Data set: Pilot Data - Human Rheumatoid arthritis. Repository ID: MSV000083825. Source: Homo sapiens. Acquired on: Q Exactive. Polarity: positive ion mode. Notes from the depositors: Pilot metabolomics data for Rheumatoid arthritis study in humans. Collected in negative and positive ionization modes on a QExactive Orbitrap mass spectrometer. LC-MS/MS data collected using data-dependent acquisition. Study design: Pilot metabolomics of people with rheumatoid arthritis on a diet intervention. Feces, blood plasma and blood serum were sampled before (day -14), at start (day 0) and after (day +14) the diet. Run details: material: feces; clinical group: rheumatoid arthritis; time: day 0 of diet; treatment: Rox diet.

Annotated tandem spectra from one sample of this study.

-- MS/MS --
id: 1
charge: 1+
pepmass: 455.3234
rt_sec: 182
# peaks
60.8937(5)|63.9716(4)|70.0654(80) C4H8N+|72.0812(11) C4H10N+|81.9353(4)|83.8963(4)|84.0808(10) C5H10N+|86.0966(57) C5H12N+|116.0706(5) C5H10NO2+|183.1492(7) C10H19N2O+
199.1802(15) C11H23N2O+|227.1755(15) C12H23N2O2+|229.1549(100) C11H21N2O3+|257.2498(5)|342.0140(5)
-> Likely formula C23H42N4O5 ([M+H]+, ion C23H43N4O5+). Likely class: Polypeptides.

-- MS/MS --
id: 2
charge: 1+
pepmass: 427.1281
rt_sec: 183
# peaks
70.0654(25) C4H8N+|81.0338(14) C5H5O+|86.0966(16) C5H12N+|99.0441(39) C5H7O2+|108.0443(20) C6H6NO+|117.0546(24) C5H9O3+|120.0809(16) C8H10N+|156.0113(45) C6H6NO2S+|156.0769(59) C6H10N3O2+|180.1019(9) C10H14NO2+
208.0974(12) C11H14NO3+|218.0238(14)|272.0592(17) C11H14NO5S+|301.1186(22)|302.1227(15) C13H20NO7+|311.0808(65) C12H15N4O4S+|337.0972(23) C14H17N4O4S+|427.1288(100) C17H23N4O7S+ precursor
-> Likely formula C17H22N4O7S ([M+H]+, ion C17H23N4O7S+). Likely class: Benzene and substituted derivatives.
Ranked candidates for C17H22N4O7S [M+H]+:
- COc1cc(NS(=O)(=O)c2ccc(NC3CC(O)C(CO)O3)cc2)nc(OC)n1 (in silico), p=0.12
- other, p=0.88

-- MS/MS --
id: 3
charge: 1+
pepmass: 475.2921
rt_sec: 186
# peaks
56.0499(5) C3H6N+|70.0655(68) C4H8N+|72.0810(26) C4H10N+|84.0809(15) C5H10N+|86.0964(28) C5H12N+|104.0530(5)|120.0808(30) C8H10N+|129.1024(6) C6H13N2O+|133.9583(6)|136.0758(7) C8H10NO+
169.1335(8) C9H17N2O+|197.1271(7)|219.1495(9) C13H19N2O+|229.1549(100) C11H21N2O3+|242.7222(6)|310.7224(6)
-> Likely formula C25H38N4O5 ([M+H]+, ion C25H39N4O5+).
Ranked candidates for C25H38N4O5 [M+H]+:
- CCC(C)C(NC(=O)C1CCCN1C(=O)C(Cc1ccccc1)NC(=O)C(N)C(C)C)C(=O)O (in silico), p=0.08
- CC(C)CC(NC(=O)C1CCCN1C(=O)C(Cc1ccccc1)NC(=O)C(N)C(C)C)C(=O)O (in silico), p=0.07
- other, p=0.85

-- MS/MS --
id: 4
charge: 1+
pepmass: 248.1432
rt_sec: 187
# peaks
54.9464(2)|56.0500(4) C3H6N+|70.0654(6) C4H8N+|81.0199(3)|115.0544(6) C9H7+|178.0992(3)|180.9904(3)|191.0855(27) C15H11+|205.2184(3)|215.0855(7)
216.0937(41) C17H12+•|225.0883(4)|229.1017(4)|231.1170(100) C18H15+|248.1437(71) C18H18N+ precursor
-> The ion is C18H18N+.

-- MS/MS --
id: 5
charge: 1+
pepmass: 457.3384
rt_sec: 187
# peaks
70.0655(8) C4H8N+|70.0807(3)|72.0811(19) C4H10N+|84.0810(7) C5H10N+|86.0965(100) C5H12N+|109.1004(3)|120.0810(5) C8H10N+|132.1018(5) C6H14NO2+|141.8715(3)|185.1648(34) C10H21N2O+
199.1809(9) C11H23N2O+|213.1599(28) C11H21N2O2+|227.1752(6) C12H23N2O2+|245.1856(22) C12H25N2O3+|247.1098(3)|295.1318(3)|326.2422(7)|409.0097(4)
-> Likely formula C23H44N4O5 ([M+H]+, ion C23H45N4O5+).

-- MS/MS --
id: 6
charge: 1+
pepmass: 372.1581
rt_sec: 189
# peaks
133.0759(1)|148.0505(25) C7H6N3O+ (*Cn1nc2ccccn2c1=O)|148.0867(6) C8H10N3+|176.0818(100) C9H10N3O+ (*CCCn1nc2ccccn2c1=O)|237.1151(1)|372.1587(75) C19H23ClN5O+ precursor
-> [M+H]+ of C19H22ClN5O: Trazodone, O=c1n(CCCN2CCN(c3cccc(Cl)c3)CC2)nc2ccccn12. Likely class: Diazinanes.
Ranked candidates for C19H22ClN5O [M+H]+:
- Trazodone, O=c1n(CCCN2CCN(c3cccc(Cl)c3)CC2)nc2ccccn12, p=1.00
- other, p=0.00

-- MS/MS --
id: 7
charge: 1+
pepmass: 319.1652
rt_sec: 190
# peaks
55.0547(3)|83.0857(5) C6H11+|124.0760(6) C7H10NO+|126.0914(10) C7H12NO+|136.0757(3)|148.0757(90) C9H10NO+|149.0833(3)|166.0863(100) C9H12NO2+|176.0707(3)|194.0811(55) C10H12NO3+
231.1493(4) C14H19N2O+|256.0972(3)|259.1440(5) C15H19N2O2+|273.1598(31) C16H21N2O2+|291.1705(7) C16H23N2O3+|301.1545(18) C17H21N2O3+|302.1022(3)|319.1645(4) C17H23N2O4+ precursor
-> Likely formula C17H22N2O4 ([M+H]+, ion C17H23N2O4+).

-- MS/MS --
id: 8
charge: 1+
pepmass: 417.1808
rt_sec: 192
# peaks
70.0653(12) C4H8N+|72.0809(7) C4H10N+|84.0809(8) C5H10N+|86.0966(17) C5H12N+|107.0491(94) C7H7O+|120.0811(5) C8H10N+|124.0759(5) C7H10NO+|130.0651(48) C9H8N+|146.0593(6) C9H8NO+|180.1009(7) C10H14NO2+
188.0705(77) C11H10NO2+|215.1402(5)|234.0912(11) C16H12NO+|236.1069(5) C16H14NO+|292.1175(6)|294.1124(100) C18H16NO3+|311.1395(11) C18H19N2O3+|400.1543(20) C25H22NO4+
-> Likely formula C25H24N2O4 ([M+H]+, ion C25H25N2O4+).

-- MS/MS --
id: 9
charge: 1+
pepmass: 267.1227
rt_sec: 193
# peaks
55.0184(18) C3H3O+|101.0234(39) C4H5O3+|107.0855(8) C8H11+|145.1008(7) C11H13+|149.0962(96) C10H13O+|163.1122(12) C11H15O+|165.0546(10) C9H9O3+|185.0963(12) C13H13O+|189.0912(29) C12H13O2+|193.0490(7) C10H9O4+
203.1067(84) C13H15O2+|205.1227(7) C13H17O2+|207.1010(18) C12H15O3+|211.0612(13)|221.1175(45) C13H17O3+|231.1017(53) C14H15O3+|249.1122(27) C14H17O4+|267.1226(100) C14H19O5+ precursor
-> Best ion formula, uncertain: C14H19O5+.

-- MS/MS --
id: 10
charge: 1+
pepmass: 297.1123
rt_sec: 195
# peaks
55.0547(1)|83.0855(2)|105.0697(3) C8H9+|107.0490(5) C7H7O+|123.0437(4) C7H7O2+|124.0757(3)|126.0911(3)|133.0648(100) C9H9O+|145.0651(2) C10H9O+|149.0599(6) C9H9O2+
165.0547(10) C9H9O3+|183.1165(1)|251.1067(2) C17H15O2+|261.0916(1) C18H13O2+|261.1490(1)|264.0782(2)|279.1016(10) C18H15O3+|297.1121(34) C18H17O4+ precursor
-> Level 3: related to the [M+H-H2O]+ ion of Enterolactone, O=C1OCC(Cc2cccc(O)c2)C1Cc1cccc(O)c1, with +O (+15.9949 Da). That gives C18H17O4+. Most simply an extra oxygen (hydroxylated or oxidized form), position undetermined. The scaffold is a hypothesis.

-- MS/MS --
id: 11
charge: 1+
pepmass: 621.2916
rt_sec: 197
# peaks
140.0706(57) C7H10NO2+|146.0599(14) C9H8NO+|148.0757(61) C9H10NO+|164.0706(58) C9H10NO2+|166.0863(46) C9H12NO2+|287.1391(51) C16H19N2O3+|291.1707(13) C16H23N2O3+|297.1234(36) C17H17N2O3+|298.1310(13) C17H18N2O3+•|311.1389(100) C18H19N2O3+
312.1464(21) C18H20N2O3+•|313.1545(78) C18H21N2O3+|337.1183(45) C19H17N2O4+|338.1261(17) C19H18N2O4+•|339.1344(58) C19H19N2O4+|452.2182(90) C25H30N3O5+|462.2030(48) C26H28N3O5+|603.2798(14) C33H39N4O7+
-> Likely formula C33H40N4O8 ([M+H]+, ion C33H41N4O8+). Likely class: Tetrapyrroles and derivatives.

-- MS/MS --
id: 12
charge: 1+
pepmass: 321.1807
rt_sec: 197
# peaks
55.0547(10) C4H7+|83.0857(22) C6H11+|108.0808(56) C7H10N+|124.0760(5) C7H10NO+|126.0914(51) C7H12NO+|134.0963(4) C9H12N+|136.0760(15) C8H10NO+|150.0914(73) C9H12NO+|168.1019(100) C9H14NO2+|178.0862(56) C10H12NO2+
196.0969(32) C10H14NO3+|233.1648(5) C14H21N2O+|261.1599(4) C15H21N2O2+|275.1755(32) C16H23N2O2+|285.1578(4)|293.1863(9) C16H25N2O3+|303.1705(30) C17H23N2O3+|321.1799(11) C17H25N2O4+ precursor
-> Likely formula C17H24N2O4 ([M+H]+, ion C17H25N2O4+).

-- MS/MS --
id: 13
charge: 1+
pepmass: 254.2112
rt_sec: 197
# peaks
55.0548(3) C4H7+|81.0700(20) C6H9+|81.9399(2)|83.0495(2) C5H7O+|84.0807(2) C5H10N+|95.0854(9) C7H11+|100.0758(4) C5H10NO+|101.0598(7) C5H9O2+|105.0701(3) C8H9+|112.0760(5) C6H10NO+
120.0691(2)|130.0861(3) C6H12NO2+|154.1587(3) C10H20N+|166.0868(2)|192.1424(2)|208.0961(2)|231.0612(19)|254.2115(100) C15H28NO2+ precursor
-> The ion is C15H28NO2+.

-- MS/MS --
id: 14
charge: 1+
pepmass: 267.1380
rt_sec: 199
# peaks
81.0697(2)|95.0858(3)|107.0492(100) C7H7O+|121.0646(12) C8H9O+|121.1016(2)|133.0649(24) C9H9O+|135.0803(7) C9H11O+|145.0646(3)|147.0807(20) C10H11O+|159.0808(18) C11H11O+
161.0962(4)|173.0960(6) C12H13O+|225.1241(4)|234.1371(2)|249.1650(3)|251.9058(2)|253.1180(14)|267.1383(33) C18H19O2+ precursor
-> The ion is C18H19O2+.

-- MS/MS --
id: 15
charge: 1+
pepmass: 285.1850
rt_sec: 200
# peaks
81.0700(10) C6H9+|93.0701(8) C7H9+|95.0858(10) C7H11+|105.0700(7) C8H9+|107.0854(13) C8H11+|109.1011(9) C8H13+|131.0854(12) C10H11+|133.1009(7) C10H13+|143.0856(7) C11H11+|145.1012(12) C11H13+
157.1010(9) C12H13+|183.1170(13) C14H15+|197.1325(12) C15H17+|211.1478(13) C16H19+|229.1227(15) C15H17O2+|239.1796(48) C18H23+|267.1736(8) C19H23O+|285.1849(100) C19H25O2+ precursor
-> The ion is C19H25O2+.

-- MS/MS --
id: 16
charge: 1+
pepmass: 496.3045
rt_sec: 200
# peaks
60.0813(2)|70.0654(2)|72.0808(2)|86.0965(12) C5H12N+|104.1070(24) C5H14NO+|116.0712(2)|124.9997(4) C2H6O4P+|180.1015(3)|184.0734(100) C5H15NO4P+|202.0828(2)
204.0916(2)|259.0975(3)|398.3416(19)|478.2911(4)|488.2639(2)|490.9883(2)
-> Lipid PC 15:0 (C23H46NO8P, [M+H]+); chains and positions are not fixed.

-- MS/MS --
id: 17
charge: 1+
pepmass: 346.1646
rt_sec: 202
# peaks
55.0548(15) C4H7+|60.0448(29) C2H6NO+|101.0598(17) C5H9O2+|103.0389(20) C4H7O3+|156.0809(26) C11H10N+|168.0812(22) C12H10N+|238.1223(50) C16H16NO+|244.1333(14) C15H18NO2+|250.1227(32) C17H16NO+|256.1332(92) C16H18NO2+
268.1335(100) C17H18NO2+|282.1487(30) C18H20NO2+|286.1436(71) C17H20NO3+|292.1332(41) C19H18NO2+|310.1432(32) C19H20NO3+|328.1180(15)|328.1555(20) C19H22NO4+|346.1656(76) C19H24NO5+ precursor
-> Likely formula C19H23NO5 ([M+H]+, ion C19H24NO5+).

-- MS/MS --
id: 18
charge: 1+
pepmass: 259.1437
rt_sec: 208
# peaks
136.1123(11) C9H14N+|138.0693(3)|140.9466(4)|143.0865(3) C11H11+|175.0868(4) C10H11N2O+|193.0363(3)|230.1051(20) C13H14N2O2+•|231.1499(7) C14H19N2O+|259.1445(100) C15H19N2O2+ precursor
-> Best ion formula, uncertain: C15H19N2O2+.
Ranked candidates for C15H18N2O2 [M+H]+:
- N-[4-(diethylamino)phenyl]-2-furancarboxamide, CCN(CC)c1ccc(NC(=O)c2ccco2)cc1, p=0.17
- other, p=0.83

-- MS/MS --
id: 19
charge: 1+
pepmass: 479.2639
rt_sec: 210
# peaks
71.0495(31) C4H7O+|99.0441(100) C5H7O2+|107.0859(15) C8H11+|159.1164(13) C12H15+|187.1485(14) C14H19+|189.1270(14) C13H17O+|205.1226(20) C13H17O2+|213.1271(14) C15H17O+|225.1272(15) C16H17O+|229.1586(17) C16H21O+
247.1697(85) C16H23O2+|283.1689(14) C19H23O2+|365.2126(14)|407.2229(47) C26H31O4+|425.2326(49) C26H33O5+|443.2421(16) C26H35O6+|461.2517(25)|479.2655(19) C26H39O8+ precursor
-> The ion is C26H39O8+.

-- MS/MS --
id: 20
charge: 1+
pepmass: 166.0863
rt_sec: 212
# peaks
56.9654(1)|106.0652(27) C7H8N+|107.0728(3) C7H9N+•|115.9640(6)|116.9718(1)|120.0809(23) C8H10N+|124.0757(3) C7H10NO+|133.9749(2)|138.0914(1) C8H12NO+|142.9669(6)
142.9779(2)|148.0757(3) C9H10NO+|166.0863(100) C9H12NO2+ precursor
-> The ion is C9H12NO2+. May be an in-source fragment.

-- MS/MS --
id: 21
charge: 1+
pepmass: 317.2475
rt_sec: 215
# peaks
67.0546(27) C5H7+|71.0858(22) C5H11+|79.0545(17) C6H7+|81.0336(31) C5H5O+|81.0700(28) C6H9+|83.0857(19) C6H11+|93.0698(21) C7H9+|95.0492(26) C6H7O+|99.0807(22) C6H11O+|107.0854(16) C8H11+
109.1011(26) C8H13+|119.0856(16) C9H11+|131.0857(19) C10H11+|193.1223(17) C12H17O2+|194.1179(20)|203.1430(32) C14H19O+|299.2358(18)|317.2478(100) C21H33O2+ precursor
-> The ion is C21H33O2+.

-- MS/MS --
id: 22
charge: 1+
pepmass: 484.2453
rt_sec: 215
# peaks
70.0653(4) C4H8N+|72.0810(3)|83.0855(9) C6H11+|86.0966(4)|124.0766(4)|126.0915(9) C7H12NO+|141.9536(3)|152.0709(7) C8H10NO2+|156.0770(4)|160.9875(4)
180.1019(14) C10H14NO2+|194.0822(7)|271.1436(6) C16H19N2O2+|287.1392(5) C16H19N2O3+|307.3398(4)|331.1650(23) C18H23N2O4+|359.1601(100) C19H23N2O5+|464.0688(4)
-> The ion is C26H34N3O6+. Likely class: Tetrapyrroles and derivatives.

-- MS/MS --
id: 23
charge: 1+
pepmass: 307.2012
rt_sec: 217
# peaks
55.0547(2)|83.0856(5) C6H11+|122.0963(35) C8H12N+|126.0913(8) C7H12NO+|164.1070(11) C10H14NO+|182.1175(100) C10H16NO2+|247.1805(18) C15H23N2O+|289.1910(2)|307.2015(9) C17H27N2O3+ precursor
-> Best ion formula, uncertain: C17H27N2O3+.

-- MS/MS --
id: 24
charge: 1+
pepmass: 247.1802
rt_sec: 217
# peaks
55.0547(4) C4H7+|83.0856(11) C6H11+|107.0728(1)|108.0804(2)|121.0886(7)|122.0964(100) C8H12N+|124.0868(7)|126.0913(15) C7H12NO+|247.1809(47) C15H23N2O+ precursor
-> The ion is C15H23N2O+. May be an in-source fragment of 23.

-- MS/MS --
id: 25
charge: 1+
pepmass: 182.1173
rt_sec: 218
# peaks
55.0183(2)|55.0547(2)|56.9652(1)|83.0858(1)|105.0697(1)|108.0807(2)|110.0965(1)|122.0964(100) C8H12N+|123.0995(2)|136.0757(11) C8H10NO+
136.1119(2)|164.0706(13)|164.1070(12) C10H14NO+|170.0833(4)|173.0774(2)|182.1176(54) C10H16NO2+ precursor
-> The ion is C10H16NO2+.

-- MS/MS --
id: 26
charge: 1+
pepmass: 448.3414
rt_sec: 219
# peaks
83.0857(4)|84.0808(4)|100.0757(6) C5H10NO+|111.0768(4)|124.0758(6) C7H10NO+|128.0703(6) C6H10NO2+|147.1168(5) C11H15+|151.1116(9) C10H15O+|156.0773(4)|161.1324(11) C12H17+
166.0856(5) C9H12NO2+|180.1023(5) C10H14NO2+|255.2105(10) C19H27+|273.2210(24) C19H29O+|293.2115(10) C18H29O3+|324.1449(7)|430.3312(100) C27H44NO3+|448.3425(25) C27H46NO4+ precursor
-> The ion is C27H46NO4+. Likely class: Steroids and steroid derivatives.

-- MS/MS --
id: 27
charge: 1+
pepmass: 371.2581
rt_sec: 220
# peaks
81.0701(17) C6H9+|95.0855(18) C7H11+|107.0856(8) C8H11+|123.0805(13) C8H11O+|135.1165(7) C10H15+|145.1013(10) C11H13+|147.1164(7) C11H15+|157.1014(11) C12H13+|159.1170(16) C12H15+|171.1166(7) C13H15+
175.1117(21) C12H15O+|197.1327(10) C15H17+|211.1488(13) C16H19+|225.1632(8)|335.2375(20) C24H31O+|339.1325(17)|353.2475(71) C24H33O2+|371.2592(100) C24H35O3+ precursor
-> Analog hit: Gitoxigenin | CC12CCC(O)CC1CCC1C2CCC2(C)C(C3=CC(=O)OC3)C(O)CC12O | [M+H-H2O]+ | delta -1.9793 | +CH2 -O. Ion formula C24H35O3+. The formula is firmer than the structure.

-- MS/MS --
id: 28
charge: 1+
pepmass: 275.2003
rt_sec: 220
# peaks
67.0546(11) C5H7+|81.0701(24) C6H9+|91.0542(17) C7H7+|93.0700(13) C7H9+|95.0857(26) C7H11+|105.0698(16) C8H9+|107.0855(15) C8H11+|109.1012(10) C8H13+|119.0856(21) C9H11+|121.1011(16) C9H13+
131.0856(11) C10H11+|133.1012(26) C10H13+|145.1013(15) C11H13+|147.1170(21) C11H15+|149.0963(9) C10H13O+|150.0919(19)|159.1164(9) C12H15+|275.2010(100) C18H27O2+ precursor
-> The ion is best explained as C18H27O2+.

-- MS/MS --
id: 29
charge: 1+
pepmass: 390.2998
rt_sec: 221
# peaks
81.0701(15) C6H9+|107.0854(15) C8H11+|109.1013(11) C8H13+|121.1014(10) C9H13+|125.0963(16) C8H13O+|145.1011(19) C11H13+|147.1173(16) C11H15+|149.1322(15) C11H17+|159.1171(10) C12H15+|199.1481(12) C15H19+
215.1797(15) C16H23+|227.1432(27)|245.1539(25) C16H21O2+|309.2575(80) C23H33+|337.2528(55) C24H33O+|355.2635(100) C24H35O2+|372.2911(44) C24H38NO2+|390.3013(83) C24H40NO3+ precursor
-> The ion is C24H40NO3+.
